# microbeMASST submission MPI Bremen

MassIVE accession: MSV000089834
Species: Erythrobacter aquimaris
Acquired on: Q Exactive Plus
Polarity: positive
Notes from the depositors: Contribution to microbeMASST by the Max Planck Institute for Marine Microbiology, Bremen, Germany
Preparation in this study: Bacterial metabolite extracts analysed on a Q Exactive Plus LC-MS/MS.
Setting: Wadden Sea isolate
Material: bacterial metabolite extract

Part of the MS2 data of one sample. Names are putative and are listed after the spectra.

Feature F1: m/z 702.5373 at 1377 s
74.097 33 C4H12N+
86.096 5 C5H12N+
89.060 17
133.085 11
184.073 100 C5H15NO4P+
Feature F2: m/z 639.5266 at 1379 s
70.065 20 C4H8N+
84.081 6 C5H10N+
115.086 100 C5H11N2O+
116.070 9 C5H10NO2+
129.102 6 C6H13N2O+
333.288 5 C21H37N2O+
351.299 10 C21H39N2O2+
352.283 7 C21H38NO3+
363.299 4 C22H39N2O2+
Feature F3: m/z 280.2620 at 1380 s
81.070 69 C6H9+ (loss of C12H25NO)
83.086 58 C6H11+ (loss of C12H23NO)
95.086 76 C7H11+ (loss of C11H23NO)
97.101 43 C7H13+ (loss of C11H21NO)
109.101 59 C8H13+ (loss of C10H21NO)
149.023 53
150.026 50
245.226 93 C18H29+ (loss of H2O + NH3)
263.236 100 C18H31O+ (loss of NH3)
280.262 64 C18H34NO+ (precursor)
Feature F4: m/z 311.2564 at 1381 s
57.034 24 C3H5O+
69.070 46 C5H9+
81.070 39 C6H9+
83.086 49 C6H11+
95.086 44 C7H11+
97.101 43 C7H13+
109.101 26 C8H13+
121.101 32 C9H13+ (loss of C10H22O3)
135.116 31 C10H15+ (loss of C9H20O3)
311.258 100 C19H35O3+ (precursor)
Feature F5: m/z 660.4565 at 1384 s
69.070 21 C5H9+
81.070 31 C6H9+
83.086 19 C6H11+
95.086 28 C7H11+
109.101 25 C8H13+
121.101 21 C9H13+
123.117 16 C9H15+
135.116 23 C10H15+
184.073 27 C5H15NO4P+
519.442 100

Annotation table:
F1 (702.5373): Level 4: C39H77NO7P+.
F2 (639.5266): C37H71N2O6+; most likely C37H70N2O6 as [M+H]+. No structure assigned. Likely class: Carboxylic acids and derivatives.
F3 (280.2620): The ion is C18H34NO+. Likely class: Fatty Acyls. May be an in-source fragment.
F4 (311.2564): The ion is C19H35O3+. Likely class: Glycerolipids. May be an in-source fragment.
F5 (660.4565): The ion is C35H67NO8P+. Likely class: Glycerophospholipids.
